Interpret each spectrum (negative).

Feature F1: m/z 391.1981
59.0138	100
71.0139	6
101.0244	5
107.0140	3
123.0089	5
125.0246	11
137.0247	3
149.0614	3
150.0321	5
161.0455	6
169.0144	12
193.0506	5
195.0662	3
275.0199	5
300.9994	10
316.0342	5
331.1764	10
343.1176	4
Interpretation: The ion is C18H31O9-. Confidence 1.00. CE 27.5.
Annotated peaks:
331.1764 C16H27O7- (C2H4O2 lost)
193.0506 C10H9O4- (C8H22O5 lost)
169.0144 C7H5O5-
161.0455 C6H9O5-
125.0246 C6H5O3-
101.0244 C4H5O3-
71.0139 C3H3O2-
59.0138 C2H3O2-

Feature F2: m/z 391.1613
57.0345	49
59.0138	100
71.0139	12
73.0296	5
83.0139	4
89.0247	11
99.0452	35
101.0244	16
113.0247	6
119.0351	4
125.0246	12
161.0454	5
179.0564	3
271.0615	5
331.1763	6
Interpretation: The ion is C17H27O10-. Confidence 1.00. CE 27.5.
Annotated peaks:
161.0454 C6H9O5-
125.0246 C6H5O3-
113.0247 C5H5O3-
101.0244 C4H5O3-
99.0452 C5H7O2-
89.0247 C3H5O3-
73.0296 C3H5O2-
71.0139 C3H3O2-
59.0138 C2H3O2-
57.0345 C3H5O-

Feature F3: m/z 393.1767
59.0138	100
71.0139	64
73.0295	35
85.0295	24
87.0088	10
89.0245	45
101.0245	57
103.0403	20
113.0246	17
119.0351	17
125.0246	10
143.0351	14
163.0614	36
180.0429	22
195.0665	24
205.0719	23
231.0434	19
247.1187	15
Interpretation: The ion is C17H29O10-. Confidence 1.00. CE 27.5.
Annotated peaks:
247.1187 C11H19O6- (C6H10O4 lost)
205.0719 C8H13O6- (C9H16O4 lost)
195.0665 C10H11O4- (C7H18O6 lost)
180.0429 C9H8O4-•
163.0614 C6H11O5-
143.0351 C6H7O4-
125.0246 C6H5O3-
119.0351 C4H7O4-
113.0246 C5H5O3-
103.0403 C4H7O3-
101.0245 C4H5O3-
89.0245 C3H5O3-
87.0088 C3H3O3-
85.0295 C4H5O2-
73.0295 C3H5O2-
71.0139 C3H3O2-
59.0138 C2H3O2-

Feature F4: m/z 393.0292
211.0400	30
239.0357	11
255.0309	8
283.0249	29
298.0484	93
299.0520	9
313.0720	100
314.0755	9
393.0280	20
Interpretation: Likely formula C17H14O9S ([M-H]-, ion C17H13O9S-). Confidence 0.94. CE 27.5.
Annotated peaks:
393.0280 C17H13O9S- precursor
313.0720 C17H13O6- (SO3 lost)
298.0484 C16H10O6-•
211.0400 C13H7O3- (C4H6O6S lost)

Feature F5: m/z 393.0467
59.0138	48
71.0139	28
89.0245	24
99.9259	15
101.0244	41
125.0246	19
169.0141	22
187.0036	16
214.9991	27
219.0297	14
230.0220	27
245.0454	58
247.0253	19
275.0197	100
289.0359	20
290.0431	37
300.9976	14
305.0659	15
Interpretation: Best ion formula, uncertain: C17H13O11-. Confidence 0.69. CE 27.5.
Annotated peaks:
290.0431 C14H10O7-•
289.0359 C14H9O7- (C3H4O4 lost)
275.0197 C13H7O7- (C4H6O4 lost)
247.0253 C12H7O6- (C5H6O5 lost)
245.0454 C13H9O5- (C4H4O6 lost)
219.0297 C11H7O5- (C6H6O6 lost)
169.0141 C7H5O5-
125.0246 C6H5O3-
101.0244 C4H5O3-
89.0245 C3H5O3-
71.0139 C3H3O2-
59.0138 C2H3O2-

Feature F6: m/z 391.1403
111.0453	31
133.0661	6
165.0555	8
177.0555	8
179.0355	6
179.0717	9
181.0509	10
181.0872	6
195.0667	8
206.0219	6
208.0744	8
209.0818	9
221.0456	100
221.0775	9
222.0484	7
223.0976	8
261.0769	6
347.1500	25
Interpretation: Likely formula C20H24O8 ([M-H]-, ion C20H23O8-). Confidence 0.70. CE 27.5.
Annotated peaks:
347.1500 C19H23O6- (CO2 lost)
261.0769 C14H13O5- (C6H10O3 lost)
223.0976 C12H15O4- (C8H8O4 lost)
221.0456 C11H9O5- (C9H14O3 lost)
209.0818 C11H13O4- (C9H10O4 lost)
195.0667 C10H11O4- (C10H12O4 lost)
181.0872 C10H13O3-
181.0509 C9H9O4-
179.0717 C10H11O3-
179.0355 C9H7O4-
177.0555 C10H9O3-
165.0555 C9H9O3-
133.0661 C9H9O-
111.0453 C6H7O2-

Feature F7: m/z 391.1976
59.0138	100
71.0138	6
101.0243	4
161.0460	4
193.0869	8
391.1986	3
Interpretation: The ion is C18H31O9-. Confidence 1.00. CE 27.5.
Annotated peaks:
391.1986 C18H31O9- precursor
193.0869 C11H13O3- (C7H18O6 lost)
101.0243 C4H5O3-
71.0138 C3H3O2-
59.0138 C2H3O2-

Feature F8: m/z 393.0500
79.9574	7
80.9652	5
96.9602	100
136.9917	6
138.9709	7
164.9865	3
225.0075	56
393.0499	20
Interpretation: Best ion formula, uncertain: C14H17O11S-. Confidence 0.51. CE 27.5.
Annotated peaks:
393.0499 C14H17O11S- precursor
225.0075 C6H9O7S- (C8H8O4 lost)
138.9709 C2H3O5S-
136.9917 C3H5O4S-
96.9602 HO4S-
80.9652 HO3S-

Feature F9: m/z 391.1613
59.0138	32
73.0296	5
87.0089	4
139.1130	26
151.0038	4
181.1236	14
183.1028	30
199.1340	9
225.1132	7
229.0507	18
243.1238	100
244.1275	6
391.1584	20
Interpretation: The ion is C17H27O10-. Confidence 0.99. CE 27.5.
Annotated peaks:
391.1584 C17H27O10- precursor
243.1238 C12H19O5- (C5H8O5 lost)
225.1132 C12H17O4- (C5H10O6 lost)
199.1340 C11H19O3- (C6H8O7 lost)
183.1028 C10H15O3-
181.1236 C11H17O2-
139.1130 C9H15O-
87.0089 C3H3O3-
73.0296 C3H5O2-
59.0138 C2H3O2-

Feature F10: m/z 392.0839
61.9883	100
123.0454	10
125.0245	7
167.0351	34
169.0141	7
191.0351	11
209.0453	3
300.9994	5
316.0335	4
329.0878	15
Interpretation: The ion is best explained as C14H18NO12-. CE 27.5.
Annotated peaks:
191.0351 C10H7O4-
169.0141 C7H5O5-
167.0351 C8H7O4-
125.0245 C6H5O3-
123.0454 C7H7O2-

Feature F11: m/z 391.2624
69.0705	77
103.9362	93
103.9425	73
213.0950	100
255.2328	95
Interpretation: Not annotated. CE 27.5.

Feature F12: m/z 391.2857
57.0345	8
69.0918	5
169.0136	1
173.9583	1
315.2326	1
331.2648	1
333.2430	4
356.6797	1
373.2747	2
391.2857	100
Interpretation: The ion is C24H39O4-. Confidence 0.99. CE 27.5.
Annotated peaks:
391.2857 C24H39O4- precursor
373.2747 C24H37O3- (H2O lost)
333.2430 C21H33O3- (C3H6O lost)
331.2648 C22H35O2- (C2H4O2 lost)
315.2326 C21H31O2- (C3H8O2 lost)
57.0345 C3H5O-

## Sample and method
Source given for the study: Callistemon rigidus
Acquired on: Q Exactive
Dataset: Reference metabolome of Callistemon rigidus, several tissues, redundant spectra removed
